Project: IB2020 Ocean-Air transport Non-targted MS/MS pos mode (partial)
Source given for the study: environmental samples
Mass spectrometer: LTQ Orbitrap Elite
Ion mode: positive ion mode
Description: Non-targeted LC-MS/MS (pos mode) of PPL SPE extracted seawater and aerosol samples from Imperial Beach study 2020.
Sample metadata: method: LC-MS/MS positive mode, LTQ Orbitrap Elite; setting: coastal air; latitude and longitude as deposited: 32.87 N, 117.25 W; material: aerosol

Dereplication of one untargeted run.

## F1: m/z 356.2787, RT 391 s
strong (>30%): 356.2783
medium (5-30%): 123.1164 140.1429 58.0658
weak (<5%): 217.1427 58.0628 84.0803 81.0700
Ion C20H38NO4+, likely [M+H]+ of C20H37NO4; structure open. Likely class: Fatty Acyls. (p = 0.98).
Peak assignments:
356.2783 precursor
217.1427 C11H21O4+
140.1429 C9H18N+
123.1164 C9H15+
84.0803 C5H10N+
81.0700 C6H9+
58.0658 C3H8N+
Possible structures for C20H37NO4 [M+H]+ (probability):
COC(=O)CCCCCCCCC(=O)OC1CC(C)(C)NC(C)(C)C1 (in silico), p=13%
CC1(C)CC(OC(=O)CCCCCCCCCC(=O)O)CC(C)(C)N1 (in silico), p=6%
CCC(C)(CC(C)(C)C(=O)OC)C(=O)OC1CC(C)(C)NC(C)(C)C1, p=4%
other, p=77%

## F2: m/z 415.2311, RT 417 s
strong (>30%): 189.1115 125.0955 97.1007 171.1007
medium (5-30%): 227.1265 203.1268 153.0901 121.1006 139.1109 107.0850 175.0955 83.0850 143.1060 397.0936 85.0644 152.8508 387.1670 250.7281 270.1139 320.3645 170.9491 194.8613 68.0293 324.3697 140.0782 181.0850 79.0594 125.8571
The ion is C21H35O8+. (p = 0.96).
Peak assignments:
227.1265 C12H19O4+
203.1268 C10H19O4+
189.1115 C9H17O4+
181.0850 C10H13O3+
175.0955 C8H15O4+
171.1007 C9H15O3+
153.0901 C9H13O2+
143.1060 C8H15O2+
139.1109 C9H15O+
125.0955 C8H13O+
121.1006 C9H13+
107.0850 C8H11+
97.1007 C7H13+
85.0644 C5H9O+
83.0850 C6H11+

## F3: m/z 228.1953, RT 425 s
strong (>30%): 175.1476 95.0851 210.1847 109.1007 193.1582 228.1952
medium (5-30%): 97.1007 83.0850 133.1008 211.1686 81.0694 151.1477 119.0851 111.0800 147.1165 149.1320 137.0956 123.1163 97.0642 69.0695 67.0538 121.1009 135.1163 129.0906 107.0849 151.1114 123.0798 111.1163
The ion is C13H26NO2+. Likely class: Fatty Acyls. (p = 1.00).
Peak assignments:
228.1952 precursor
211.1686 C13H23O2+
210.1847 C13H24NO+
193.1582 C13H21O+
175.1476 C13H19+
151.1477 C11H19+
151.1114 C10H15O+
149.1320 C11H17+
147.1165 C11H15+
135.1163 C10H15+
133.1008 C10H13+
129.0906 C7H13O2+
123.1163 C9H15+
123.0798 C8H11O+
121.1009 C9H13+
119.0851 C9H11+
111.1163 C8H15+
111.0800 C7H11O+
109.1007 C8H13+
107.0849 C8H11+
97.1007 C7H13+
97.0642 C6H9O+
95.0851 C7H11+
83.0850 C6H11+
81.0694 C6H9+
69.0695 C5H9+
67.0538 C5H7+

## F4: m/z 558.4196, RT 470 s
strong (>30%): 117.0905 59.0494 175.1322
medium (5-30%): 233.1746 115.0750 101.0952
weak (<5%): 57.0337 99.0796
[M+NH4]+ of C27H56O10: PPG (9), CC(O)COC(C)COC(C)COC(C)COC(C)COC(C)COC(C)COC(C)COC(C)CO. Likely class: Organooxygen compounds. (p = 0.94).
Peak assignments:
233.1746 C12H25O4+
175.1322 C9H19O3+
117.0905 C6H13O2+
115.0750 C6H11O2+
101.0952 C6H13O+
99.0796 C6H11O+
59.0494 C3H7O+
57.0337 C3H5O+
Possible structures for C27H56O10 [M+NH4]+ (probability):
PPG (9), CC(O)COC(C)COC(C)COC(C)COC(C)COC(C)COC(C)COC(C)COC(C)CO, p=94%
other, p=6%

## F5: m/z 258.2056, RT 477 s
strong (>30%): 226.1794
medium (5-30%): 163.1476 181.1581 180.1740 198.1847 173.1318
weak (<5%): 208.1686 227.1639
Ion C14H28NO3+, likely [M+H]+ of C14H27NO3; structure open. (p = 0.97).
Peak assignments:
226.1794 C13H24NO2+
198.1847 C12H24NO+
181.1581 C12H21O+
180.1740 C12H22N+
173.1318 C13H17+
163.1476 C12H19+
Possible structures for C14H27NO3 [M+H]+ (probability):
COC(=O)CCCCCCCCCCCC(N)=O (in silico), p=9%
14-amino-14-oxotetradecanoic acid, NC(=O)CCCCCCCCCCCCC(=O)O (in silico), p=3%
other, p=88%
